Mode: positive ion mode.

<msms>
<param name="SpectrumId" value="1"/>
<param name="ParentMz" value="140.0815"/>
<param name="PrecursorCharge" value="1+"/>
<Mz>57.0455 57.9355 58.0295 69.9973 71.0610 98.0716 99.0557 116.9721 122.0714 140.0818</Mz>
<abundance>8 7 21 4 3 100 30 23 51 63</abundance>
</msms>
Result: Ion formula C6H10N3O+; adduct and structure open. Retention 224 s.
Peak formulas, by exact mass: 140.0818 C6H10N3O+ (precursor) | 122.0714 C6H8N3+ loss of H2O | 99.0557 C4H7N2O+ loss of C2H3N | 98.0716 C4H8N3+ loss of C2H2O | 58.0295 C2H4NO+ loss of C4H6N2 | 57.0455 C2H5N2+ loss of C4H5NO

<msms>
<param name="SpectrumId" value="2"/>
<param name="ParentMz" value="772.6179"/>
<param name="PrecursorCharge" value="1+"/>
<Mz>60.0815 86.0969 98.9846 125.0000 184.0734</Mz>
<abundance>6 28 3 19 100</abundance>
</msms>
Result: ether phosphatidylcholine; PC O-36:2; C44H86NO7P; [M+H]+. Only the total of carbons and double bonds is known. Retention 225 s.
Peak formulas, by exact mass: 184.0734 C5H15NO4P+ | 125.0000 C2H6O4P+ | 86.0969 C5H12N+ | 60.0815 C3H10N+

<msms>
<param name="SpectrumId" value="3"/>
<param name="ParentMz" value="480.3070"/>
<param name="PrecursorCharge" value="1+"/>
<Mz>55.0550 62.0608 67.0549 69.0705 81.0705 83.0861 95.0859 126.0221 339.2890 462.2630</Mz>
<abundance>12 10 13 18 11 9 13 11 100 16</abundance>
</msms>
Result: Fragments are those of a lysophosphatidylethanolamine. Mass fits LPE 18:1, C23H46NO7P, as [M+H]+. The chain is known only by its carbons and double bonds. Retention 226 s.
Peak formulas, by exact mass: 339.2890 C21H39O3+ loss of C2H8NO4P | 95.0859 C7H11+ | 83.0861 C6H11+ | 81.0705 C6H9+ | 69.0705 C5H9+ | 67.0549 C5H7+ | 62.0608 C2H8NO+ | 55.0550 C4H7+

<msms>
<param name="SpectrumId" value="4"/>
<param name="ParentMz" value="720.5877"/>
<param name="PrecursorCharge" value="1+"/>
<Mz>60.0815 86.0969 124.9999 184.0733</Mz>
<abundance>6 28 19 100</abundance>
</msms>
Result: [M+H]+ of PC O-32:0, C40H82NO7P (rule-based lipid annotation). Sum composition; the individual chains are not resolved. Retention 227 s.
Peak formulas, by exact mass: 184.0733 C5H15NO4P+ | 124.9999 C2H6O4P+ | 86.0969 C5H12N+ | 60.0815 C3H10N+

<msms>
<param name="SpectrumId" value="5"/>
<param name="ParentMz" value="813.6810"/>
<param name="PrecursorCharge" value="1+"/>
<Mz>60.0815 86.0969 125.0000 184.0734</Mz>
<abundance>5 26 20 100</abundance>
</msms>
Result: SM 42:2;O2, C47H93N2O6P, [M+H]+; sphingomyelin by its class-specific fragments. Sum composition; the individual chains are not resolved. Retention 228 s.
Peak formulas, by exact mass: 184.0734 C5H15NO4P+ | 125.0000 C2H6O4P+ | 86.0969 C5H12N+ | 60.0815 C3H10N+

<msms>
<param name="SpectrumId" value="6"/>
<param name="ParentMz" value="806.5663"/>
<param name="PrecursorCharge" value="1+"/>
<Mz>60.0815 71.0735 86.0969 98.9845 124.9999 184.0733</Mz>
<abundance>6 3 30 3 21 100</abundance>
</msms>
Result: Level 3: PC 38:6 | C46H80NO8P | [M+H]+. Retention 229 s.
Peak formulas, by exact mass: 184.0733 C5H15NO4P+ | 124.9999 C2H6O4P+ | 86.0969 C5H12N+ | 60.0815 C3H10N+

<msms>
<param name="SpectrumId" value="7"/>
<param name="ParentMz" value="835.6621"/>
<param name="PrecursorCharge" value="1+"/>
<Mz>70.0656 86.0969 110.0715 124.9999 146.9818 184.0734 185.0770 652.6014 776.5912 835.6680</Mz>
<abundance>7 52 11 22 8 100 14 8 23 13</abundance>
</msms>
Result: Ion formula C47H93N2NaO6P+; adduct and structure open. Class: Sphingolipids. Retention 229 s.
Peak formulas, by exact mass: 835.6680 C47H93N2NaO6P+ (precursor) | 776.5912 C44H84NNaO6P+ loss of C3H9N | 146.9818 C2H5NaO4P+ | 86.0969 C5H12N+ | 70.0656 C4H8N+

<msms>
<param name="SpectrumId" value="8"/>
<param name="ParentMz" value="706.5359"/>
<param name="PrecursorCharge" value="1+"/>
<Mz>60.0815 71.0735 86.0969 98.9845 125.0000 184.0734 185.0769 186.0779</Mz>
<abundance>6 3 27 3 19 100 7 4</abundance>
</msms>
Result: PC 30:0, C38H76NO8P, [M+H]+; phosphatidylcholine by its class-specific fragments. Retention 231 s.
Peak formulas, by exact mass: 184.0734 C5H15NO4P+ | 125.0000 C2H6O4P+ | 86.0969 C5H12N+ | 60.0815 C3H10N+

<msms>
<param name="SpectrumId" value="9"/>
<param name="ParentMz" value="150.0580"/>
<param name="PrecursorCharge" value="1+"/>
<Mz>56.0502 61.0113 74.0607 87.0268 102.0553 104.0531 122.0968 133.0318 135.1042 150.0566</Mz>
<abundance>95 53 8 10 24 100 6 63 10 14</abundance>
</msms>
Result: [M+H]+, C5H11NO2S, CSCCC(N)C(=O)O, Methionine [level 2] A positional isomer or stereoisomer could give the same spectrum. Retention 231 s.
Peak formulas, by exact mass: 133.0318 C5H9O2S+ loss of NH3 | 104.0531 C4H10NS+ loss of CH2O2 | 102.0553 C4H8NO2+ loss of CH4S | 87.0268 C4H7S+ loss of CH5NO2 | 74.0607 C3H8NO+ loss of C2H4OS | 61.0113 C2H5S+ loss of C3H7NO2 | 56.0502 C3H6N+ loss of C2H6O2S

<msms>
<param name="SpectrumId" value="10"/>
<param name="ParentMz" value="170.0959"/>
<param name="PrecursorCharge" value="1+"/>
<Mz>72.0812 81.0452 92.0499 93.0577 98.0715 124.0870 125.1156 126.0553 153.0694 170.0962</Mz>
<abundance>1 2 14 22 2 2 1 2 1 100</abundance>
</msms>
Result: Ion formula C12H12N+; adduct and structure open. Retention 231 s.
Peak formulas, by exact mass: 170.0962 C12H12N+ (precursor) | 153.0694 C12H9+ loss of NH3 | 93.0577 C6H7N+• | 92.0499 C6H6N+ loss of C6H6

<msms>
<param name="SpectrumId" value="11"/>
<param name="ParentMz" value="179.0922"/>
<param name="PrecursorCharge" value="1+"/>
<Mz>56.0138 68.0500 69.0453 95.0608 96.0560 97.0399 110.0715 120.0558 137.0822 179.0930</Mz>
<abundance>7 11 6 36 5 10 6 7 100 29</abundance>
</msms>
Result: Ion formula C8H11N4O+; adduct and structure open. Retention 231 s.
Peak formulas, by exact mass: 179.0930 C8H11N4O+ (precursor) | 137.0822 C6H9N4+ loss of C2H2O | 120.0558 C6H6N3+ loss of C2H5NO | 110.0715 C5H8N3+ loss of C3H3NO | 97.0399 C4H5N2O+ loss of C4H6N2 | 96.0560 C4H6N3+ loss of C4H5NO | 95.0608 C5H7N2+ loss of C3H4N2O | 69.0453 C3H5N2+ loss of C5H6N2O | 68.0500 C4H6N+ loss of C4H5N3O | 56.0138 C2H2NO+ loss of C6H9N3

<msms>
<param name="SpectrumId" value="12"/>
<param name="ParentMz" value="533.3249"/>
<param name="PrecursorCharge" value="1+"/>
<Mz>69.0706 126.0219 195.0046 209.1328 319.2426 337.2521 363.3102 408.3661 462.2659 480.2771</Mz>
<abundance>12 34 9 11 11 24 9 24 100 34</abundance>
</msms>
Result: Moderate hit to Taurocholic acid, OC1CCC2(C)C(C1)CC(O)C1C2CC(O)C2(C)C(C(C)CCC(=O)NCCS(=O)(=O)O)CCC12; C26H45NO7S as [M+NH4]+. The formula is firmer than the structure. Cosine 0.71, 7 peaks. Retention 231 s.
Peak formulas, by exact mass: 480.2771 C26H42NO5S+ loss of 2 H2O + NH3 | 126.0219 C2H8NO3S+

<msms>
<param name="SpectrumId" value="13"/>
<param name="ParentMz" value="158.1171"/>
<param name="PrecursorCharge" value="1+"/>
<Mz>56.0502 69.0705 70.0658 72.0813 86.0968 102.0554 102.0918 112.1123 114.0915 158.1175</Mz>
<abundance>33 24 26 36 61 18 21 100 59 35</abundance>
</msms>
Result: Likely formula C8H15NO2 ([M+H]+, ion C8H16NO2+). Retention 232 s.
Chance of each structure for C8H15NO2 [M+H]+: 2-(ethenylamino)-4-methylpentanoic acid, C=CNC(CC(C)C)C(=O)O: 0.12 | 2-methyl-4-(2-methylpropyl)-1,3-oxazolidin-5-one, CC(C)CC1NC(C)OC1=O: 0.04 | something else: 0.84
Peak formulas, by exact mass: 158.1175 C8H16NO2+ (precursor) | 114.0915 C6H12NO+ loss of C2H4O | 112.1123 C7H14N+ loss of CH2O2 | 102.0918 C5H12NO+ loss of C3H4O | 102.0554 C4H8NO2+ loss of C4H8 | 86.0968 C5H12N+ loss of C3H4O2 | 72.0813 C4H10N+ loss of C4H6O2 | 70.0658 C4H8N+ loss of C4H8O2 | 69.0705 C5H9+ loss of C3H7NO2 | 56.0502 C3H6N+ loss of C5H10O2

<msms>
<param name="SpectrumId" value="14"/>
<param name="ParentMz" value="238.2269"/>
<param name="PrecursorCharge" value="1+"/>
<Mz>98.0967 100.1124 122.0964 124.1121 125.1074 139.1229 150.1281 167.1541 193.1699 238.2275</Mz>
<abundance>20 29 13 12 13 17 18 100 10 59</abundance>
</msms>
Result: Ion formula C14H28N3+; adduct and structure open. Retention 232 s.
Peak formulas, by exact mass: 238.2275 C14H28N3+ (precursor) | 193.1699 C12H21N2+ loss of C2H7N | 167.1541 C10H19N2+ loss of C4H9N | 150.1281 C10H16N+ loss of C4H12N2 | 139.1229 C8H15N2+ loss of C6H13N | 125.1074 C7H13N2+ loss of C7H15N | 124.1121 C8H14N+ loss of C6H14N2 | 122.0964 C8H12N+ loss of C6H16N2 | 100.1124 C6H14N+ loss of C8H14N2 | 98.0967 C6H12N+ loss of C8H16N2

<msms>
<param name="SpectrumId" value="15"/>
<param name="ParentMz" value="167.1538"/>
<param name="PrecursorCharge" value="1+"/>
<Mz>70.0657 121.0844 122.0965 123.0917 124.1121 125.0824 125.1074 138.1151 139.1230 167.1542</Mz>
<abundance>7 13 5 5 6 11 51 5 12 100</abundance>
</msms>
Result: Ion formula C10H19N2+; adduct and structure open. Retention 233 s.
Peak formulas, by exact mass: 167.1542 C10H19N2+ (precursor) | 139.1230 C8H15N2+ loss of C2H4 | 125.1074 C7H13N2+ loss of C3H6 | 124.1121 C8H14N+ loss of C2H5N | 123.0917 C7H11N2+ loss of C3H8 | 122.0965 C8H12N+ loss of C2H7N | 70.0657 C4H8N+ loss of C6H11N

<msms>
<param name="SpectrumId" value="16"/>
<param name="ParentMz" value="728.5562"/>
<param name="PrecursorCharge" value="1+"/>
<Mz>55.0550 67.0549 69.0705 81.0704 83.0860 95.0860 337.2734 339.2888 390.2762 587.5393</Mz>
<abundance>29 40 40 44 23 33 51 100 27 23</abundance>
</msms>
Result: Ion formula C41H79NO7P+; adduct and structure open. Retention 234 s.
Peak formulas, by exact mass: 587.5393 C39H71O3+ loss of C2H8NO4P | 390.2762 C20H41NO4P+ | 339.2888 C21H39O3+ | 337.2734 C21H37O3+ | 95.0860 C7H11+ | 83.0860 C6H11+ | 81.0704 C6H9+ | 69.0705 C5H9+ | 67.0549 C5H7+ | 55.0550 C4H7+

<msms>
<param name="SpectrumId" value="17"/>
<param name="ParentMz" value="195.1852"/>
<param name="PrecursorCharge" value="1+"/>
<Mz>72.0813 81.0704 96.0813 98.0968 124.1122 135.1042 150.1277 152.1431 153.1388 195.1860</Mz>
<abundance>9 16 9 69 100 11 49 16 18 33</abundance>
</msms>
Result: Ion formula C12H23N2+; adduct and structure open. Retention 234 s.
Peak formulas, by exact mass: 195.1860 C12H23N2+ (precursor) | 153.1388 C9H17N2+ loss of C3H6 | 152.1431 C10H18N+ loss of C2H5N | 150.1277 C10H16N+ loss of C2H7N | 135.1042 C9H13N+• | 124.1122 C8H14N+ loss of C4H9N | 98.0968 C6H12N+ loss of C6H11N | 96.0813 C6H10N+ loss of C6H13N | 81.0704 C6H9+ loss of C6H14N2 | 72.0813 C4H10N+ loss of C8H13N

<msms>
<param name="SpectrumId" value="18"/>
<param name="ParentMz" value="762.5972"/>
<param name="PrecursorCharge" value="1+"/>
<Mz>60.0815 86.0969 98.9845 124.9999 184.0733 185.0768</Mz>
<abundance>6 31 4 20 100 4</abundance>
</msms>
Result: Lipid: PC 34:0 (C42H84NO8P, [M+H]+). Only the total of carbons and double bonds is known. Retention 236 s.
Peak formulas, by exact mass: 184.0733 C5H15NO4P+ | 124.9999 C2H6O4P+ | 86.0969 C5H12N+ | 60.0815 C3H10N+

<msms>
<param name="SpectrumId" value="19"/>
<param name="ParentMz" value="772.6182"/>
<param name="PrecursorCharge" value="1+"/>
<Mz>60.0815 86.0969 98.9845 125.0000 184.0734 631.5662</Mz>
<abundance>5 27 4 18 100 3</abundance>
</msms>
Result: Level 3: PC O-36:2 | C44H86NO7P | [M+H]+. Retention 236 s.
Peak formulas, by exact mass: 184.0734 C5H15NO4P+ | 125.0000 C2H6O4P+ | 86.0969 C5H12N+ | 60.0815 C3H10N+

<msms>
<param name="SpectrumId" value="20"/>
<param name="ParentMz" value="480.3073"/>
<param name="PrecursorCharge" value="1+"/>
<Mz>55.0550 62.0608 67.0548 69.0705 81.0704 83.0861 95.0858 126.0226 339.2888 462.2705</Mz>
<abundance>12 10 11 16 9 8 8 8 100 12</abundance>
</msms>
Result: Level 3: LPE 18:1 | C23H46NO7P | [M+H]+. Retention 237 s.
Peak formulas, by exact mass: 339.2888 C21H39O3+ loss of C2H8NO4P | 95.0858 C7H11+ | 83.0861 C6H11+ | 81.0704 C6H9+ | 69.0705 C5H9+ | 67.0548 C5H7+ | 62.0608 C2H8NO+ | 55.0550 C4H7+

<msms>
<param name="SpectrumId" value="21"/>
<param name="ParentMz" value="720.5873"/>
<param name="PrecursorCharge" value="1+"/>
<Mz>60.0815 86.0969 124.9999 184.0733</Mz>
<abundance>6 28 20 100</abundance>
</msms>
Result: Level 3: PC O-32:0 | C40H82NO7P | [M+H]+. Retention 238 s.
Peak formulas, by exact mass: 184.0733 C5H15NO4P+ | 124.9999 C2H6O4P+ | 86.0969 C5H12N+ | 60.0815 C3H10N+

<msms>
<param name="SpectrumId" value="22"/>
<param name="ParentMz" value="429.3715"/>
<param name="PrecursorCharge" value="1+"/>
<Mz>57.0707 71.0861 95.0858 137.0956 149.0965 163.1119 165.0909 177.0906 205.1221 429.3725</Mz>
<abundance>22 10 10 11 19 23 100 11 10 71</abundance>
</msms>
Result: Ion formula C29H49O2+; adduct and structure open. Retention 238 s.
Chance of each structure for C29H48O2 [M+H]+: Cc1c(C)c2c(c(C)c1O)CCC(C)(C=CCC(C)CCCC(C)CCCC(C)C)O2: 0.26 | something else: 0.74
Peak formulas, by exact mass: 429.3725 C29H49O2+ (precursor) | 205.1221 C13H17O2+ | 177.0906 C11H13O2+ | 165.0909 C10H13O2+ | 163.1119 C11H15O+ | 149.0965 C10H13O+ | 137.0956 C9H13O+ | 95.0858 C7H11+ | 71.0861 C5H11+ | 57.0707 C4H9+

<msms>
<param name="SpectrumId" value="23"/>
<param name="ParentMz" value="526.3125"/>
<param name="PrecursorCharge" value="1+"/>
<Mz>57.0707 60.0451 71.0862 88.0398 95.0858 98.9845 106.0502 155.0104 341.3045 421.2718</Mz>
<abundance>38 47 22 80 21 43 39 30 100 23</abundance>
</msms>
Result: Lipid LPS 18:0 (C24H48NO9P, [M+H]+); chains and positions are not fixed. Retention 238 s.
Peak formulas, by exact mass: 421.2718 C21H42O6P+ loss of C3H7NO3 | 341.3045 C21H41O3+ loss of C3H8NO6P | 155.0104 C3H8O5P+ | 106.0502 C3H8NO3+ | 98.9845 H4O4P+ | 95.0858 C7H11+ | 88.0398 C3H6NO2+ | 71.0862 C5H11+ | 60.0451 C2H6NO+ | 57.0707 C4H9+

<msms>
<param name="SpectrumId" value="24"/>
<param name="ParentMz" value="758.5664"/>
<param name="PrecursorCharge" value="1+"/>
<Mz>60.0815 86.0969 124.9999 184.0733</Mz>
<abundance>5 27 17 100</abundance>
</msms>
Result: PC 34:2, C42H80NO8P, [M+H]+; phosphatidylcholine by its class-specific fragments. Only the total of carbons and double bonds is known. Retention 238 s.
Peak formulas, by exact mass: 184.0733 C5H15NO4P+ | 124.9999 C2H6O4P+ | 86.0969 C5H12N+ | 60.0815 C3H10N+

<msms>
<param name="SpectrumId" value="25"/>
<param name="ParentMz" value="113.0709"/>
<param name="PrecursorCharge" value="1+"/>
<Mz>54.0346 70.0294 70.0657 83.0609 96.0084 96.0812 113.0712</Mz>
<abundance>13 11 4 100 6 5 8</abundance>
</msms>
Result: Likely formula C5H8N2O ([M+H]+, ion C5H9N2O+). Retention 238 s.
Peak formulas, by exact mass: 113.0712 C5H9N2O+ (precursor) | 83.0609 C4H7N2+ loss of CH2O | 70.0294 C3H4NO+ loss of C2H5N | 54.0346 C3H4N+ loss of C2H5NO

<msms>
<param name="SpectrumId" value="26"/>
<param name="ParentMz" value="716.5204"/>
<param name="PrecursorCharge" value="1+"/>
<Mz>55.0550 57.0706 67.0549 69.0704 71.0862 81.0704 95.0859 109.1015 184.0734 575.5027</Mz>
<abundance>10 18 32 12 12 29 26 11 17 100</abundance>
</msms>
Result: Ion formula C39H75NO8P+; adduct and structure open. Retention 239 s.
Peak formulas, by exact mass: 575.5027 C37H67O4+ loss of C2H8NO4P | 184.0734 C5H15NO4P+ | 109.1015 C8H13+ | 95.0859 C7H11+ | 81.0704 C6H9+ | 71.0862 C5H11+ | 69.0704 C5H9+ | 67.0549 C5H7+ | 57.0706 C4H9+ | 55.0550 C4H7+

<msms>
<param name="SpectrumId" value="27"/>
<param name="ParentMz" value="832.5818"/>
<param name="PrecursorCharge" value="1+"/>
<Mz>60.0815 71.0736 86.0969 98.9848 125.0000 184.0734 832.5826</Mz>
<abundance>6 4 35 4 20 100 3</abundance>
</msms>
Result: [M+H]+ of PC 40:7, C48H82NO8P (rule-based lipid annotation). Only the total of carbons and double bonds is known. Retention 239 s.
Peak formulas, by exact mass: 832.5826 C48H83NO8P+ (precursor) | 184.0734 C5H15NO4P+ | 125.0000 C2H6O4P+ | 86.0969 C5H12N+ | 60.0815 C3H10N+

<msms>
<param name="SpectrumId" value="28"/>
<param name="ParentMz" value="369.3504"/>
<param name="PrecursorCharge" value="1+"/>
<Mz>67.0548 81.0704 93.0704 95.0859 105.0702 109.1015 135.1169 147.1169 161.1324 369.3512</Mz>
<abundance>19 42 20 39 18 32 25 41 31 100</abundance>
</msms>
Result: Ion formula C27H45+; adduct and structure open. Retention 240 s.
Peak formulas, by exact mass: 369.3512 C27H45+ (precursor) | 161.1324 C12H17+ | 147.1169 C11H15+ | 135.1169 C10H15+ | 109.1015 C8H13+ | 105.0702 C8H9+ | 95.0859 C7H11+ | 93.0704 C7H9+ | 81.0704 C6H9+ | 67.0548 C5H7+

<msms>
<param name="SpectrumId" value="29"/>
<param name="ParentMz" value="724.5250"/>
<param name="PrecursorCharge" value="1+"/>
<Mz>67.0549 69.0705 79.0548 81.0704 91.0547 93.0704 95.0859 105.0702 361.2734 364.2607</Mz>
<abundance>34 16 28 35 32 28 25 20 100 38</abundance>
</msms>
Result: Lipid PE O-36:5 (C41H74NO7P, [M+H]+); chains and positions are not fixed. Retention 240 s.
Peak formulas, by exact mass: 364.2607 C18H39NO4P+ | 361.2734 C23H37O3+ | 105.0702 C8H9+ | 95.0859 C7H11+ | 93.0704 C7H9+ | 91.0547 C7H7+ | 81.0704 C6H9+ | 79.0548 C6H7+ | 69.0705 C5H9+ | 67.0549 C5H7+

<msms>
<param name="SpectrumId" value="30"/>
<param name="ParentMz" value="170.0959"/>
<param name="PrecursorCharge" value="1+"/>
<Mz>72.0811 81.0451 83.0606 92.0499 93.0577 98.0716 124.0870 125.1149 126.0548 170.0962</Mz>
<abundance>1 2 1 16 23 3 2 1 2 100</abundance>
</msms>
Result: Ion formula C12H12N+; adduct and structure open. Retention 242 s.
Peak formulas, by exact mass: 170.0962 C12H12N+ (precursor) | 93.0577 C6H7N+• | 92.0499 C6H6N+ loss of C6H6

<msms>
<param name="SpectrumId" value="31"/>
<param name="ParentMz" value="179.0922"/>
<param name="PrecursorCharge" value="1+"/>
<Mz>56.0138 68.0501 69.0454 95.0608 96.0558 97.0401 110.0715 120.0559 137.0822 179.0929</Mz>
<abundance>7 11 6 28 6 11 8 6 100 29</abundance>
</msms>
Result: Ion formula C8H11N4O+; adduct and structure open. Retention 243 s.
Peak formulas, by exact mass: 179.0929 C8H11N4O+ (precursor) | 137.0822 C6H9N4+ loss of C2H2O | 120.0559 C6H6N3+ loss of C2H5NO | 110.0715 C5H8N3+ loss of C3H3NO | 97.0401 C4H5N2O+ loss of C4H6N2 | 96.0558 C4H6N3+ loss of C4H5NO | 95.0608 C5H7N2+ loss of C3H4N2O | 69.0454 C3H5N2+ loss of C5H6N2O | 68.0501 C4H6N+ loss of C4H5N3O | 56.0138 C2H2NO+ loss of C6H9N3

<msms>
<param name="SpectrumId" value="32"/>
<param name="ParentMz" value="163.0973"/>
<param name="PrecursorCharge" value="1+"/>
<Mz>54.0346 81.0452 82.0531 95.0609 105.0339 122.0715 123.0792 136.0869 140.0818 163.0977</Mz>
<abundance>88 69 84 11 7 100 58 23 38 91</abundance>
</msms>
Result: Ion formula C8H11N4+; adduct and structure open. Retention 243 s.
Peak formulas, by exact mass: 163.0977 C8H11N4+ (precursor) | 136.0869 C7H10N3+ loss of HCN | 123.0792 C6H9N3+• | 122.0715 C6H8N3+ loss of C2H3N | 95.0609 C5H7N2+ loss of C3H4N2 | 81.0452 C4H5N2+ loss of C4H6N2 | 54.0346 C3H4N+ loss of C5H7N3

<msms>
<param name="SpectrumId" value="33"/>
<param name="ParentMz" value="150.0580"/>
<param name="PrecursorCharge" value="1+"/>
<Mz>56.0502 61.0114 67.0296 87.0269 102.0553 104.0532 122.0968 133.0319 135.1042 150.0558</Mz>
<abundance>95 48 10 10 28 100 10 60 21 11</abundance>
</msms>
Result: Neutral formula C5H11NO2S ([M+H]+); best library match Methionine, SMILES C(CSC)C(N)C(=O)O. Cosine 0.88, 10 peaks. Retention 243 s.
Peak formulas, by exact mass: 133.0319 C5H9O2S+ loss of NH3 | 104.0532 C4H10NS+ loss of CH2O2 | 102.0553 C4H8NO2+ loss of CH4S | 87.0269 C4H7S+ loss of CH5NO2 | 61.0114 C2H5S+ loss of C3H7NO2 | 56.0502 C3H6N+ loss of C2H6O2S

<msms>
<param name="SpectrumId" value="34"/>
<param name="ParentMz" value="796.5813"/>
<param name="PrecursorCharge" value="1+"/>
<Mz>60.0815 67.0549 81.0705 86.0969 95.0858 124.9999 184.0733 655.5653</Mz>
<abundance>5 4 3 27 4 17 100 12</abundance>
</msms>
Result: Ion formula C45H83NO8P+; adduct and structure open. Class: Glycerophospholipids. Retention 244 s.
Peak formulas, by exact mass: 655.5653 C43H75O4+ loss of C2H8NO4P | 184.0733 C5H15NO4P+ | 124.9999 C2H6O4P+ | 86.0969 C5H12N+ | 60.0815 C3H10N+

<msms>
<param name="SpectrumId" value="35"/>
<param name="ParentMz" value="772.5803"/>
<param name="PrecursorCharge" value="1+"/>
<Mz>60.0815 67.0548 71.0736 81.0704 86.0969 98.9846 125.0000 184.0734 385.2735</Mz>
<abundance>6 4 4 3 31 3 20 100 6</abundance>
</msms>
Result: Ion formula C43H83NO8P+; adduct and structure open. Retention 244 s.
Peak formulas, by exact mass: 184.0734 C5H15NO4P+ | 125.0000 C2H6O4P+ | 86.0969 C5H12N+ | 60.0815 C3H10N+

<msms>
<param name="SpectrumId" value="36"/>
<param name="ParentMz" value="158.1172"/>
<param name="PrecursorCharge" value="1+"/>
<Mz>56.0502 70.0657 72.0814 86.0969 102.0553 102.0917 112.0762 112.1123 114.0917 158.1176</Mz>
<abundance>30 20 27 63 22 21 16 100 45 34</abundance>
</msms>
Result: Likely formula C8H15NO2 ([M+H]+, ion C8H16NO2+). Retention 244 s.
Chance of each structure for C8H15NO2 [M+H]+: 2-(ethenylamino)-4-methylpentanoic acid, C=CNC(CC(C)C)C(=O)O: 0.13 | 2-methyl-4-(2-methylpropyl)-1,3-oxazolidin-5-one, CC(C)CC1NC(C)OC1=O: 0.04 | something else: 0.83
Peak formulas, by exact mass: 158.1176 C8H16NO2+ (precursor) | 114.0917 C6H12NO+ loss of C2H4O | 112.1123 C7H14N+ loss of CH2O2 | 112.0762 C6H10NO+ loss of C2H6O | 102.0917 C5H12NO+ loss of C3H4O | 102.0553 C4H8NO2+ loss of C4H8 | 86.0969 C5H12N+ loss of C3H4O2 | 72.0814 C4H10N+ loss of C4H6O2 | 70.0657 C4H8N+ loss of C4H8O2 | 56.0502 C3H6N+ loss of C5H10O2

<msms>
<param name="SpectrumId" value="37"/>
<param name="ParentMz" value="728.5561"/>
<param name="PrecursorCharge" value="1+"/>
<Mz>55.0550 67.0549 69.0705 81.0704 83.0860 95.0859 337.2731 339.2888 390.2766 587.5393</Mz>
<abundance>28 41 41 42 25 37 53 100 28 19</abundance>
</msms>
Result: Likely formula C41H78NO7P ([M+H]+, ion C41H79NO7P+). Retention 245 s.
Peak formulas, by exact mass: 587.5393 C39H71O3+ loss of C2H8NO4P | 390.2766 C20H41NO4P+ | 339.2888 C21H39O3+ | 337.2731 C21H37O3+ | 95.0859 C7H11+ | 83.0860 C6H11+ | 81.0704 C6H9+ | 69.0705 C5H9+ | 67.0549 C5H7+ | 55.0550 C4H7+

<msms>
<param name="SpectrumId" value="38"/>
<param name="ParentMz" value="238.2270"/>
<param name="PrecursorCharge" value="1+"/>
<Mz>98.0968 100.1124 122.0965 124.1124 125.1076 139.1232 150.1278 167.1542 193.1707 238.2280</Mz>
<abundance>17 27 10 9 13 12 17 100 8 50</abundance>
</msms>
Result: Ion formula C14H28N3+; adduct and structure open. Retention 245 s.
Peak formulas, by exact mass: 238.2280 C14H28N3+ (precursor) | 193.1707 C12H21N2+ loss of C2H7N | 167.1542 C10H19N2+ loss of C4H9N | 150.1278 C10H16N+ loss of C4H12N2 | 139.1232 C8H15N2+ loss of C6H13N | 125.1076 C7H13N2+ loss of C7H15N | 124.1124 C8H14N+ loss of C6H14N2 | 122.0965 C8H12N+ loss of C6H16N2 | 100.1124 C6H14N+ loss of C8H14N2 | 98.0968 C6H12N+ loss of C8H16N2

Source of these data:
Organism or sample type: Golden Syrian hamster
Acquired on: Q Exactive Plus
Study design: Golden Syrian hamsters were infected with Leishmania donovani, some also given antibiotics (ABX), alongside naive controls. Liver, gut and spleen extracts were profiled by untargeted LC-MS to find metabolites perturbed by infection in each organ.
Sample: treatment: antibiotics; health: infected with Leishmania donovani; material: gut; method: C8 column, positive mode, Q Exactive Plus
Title: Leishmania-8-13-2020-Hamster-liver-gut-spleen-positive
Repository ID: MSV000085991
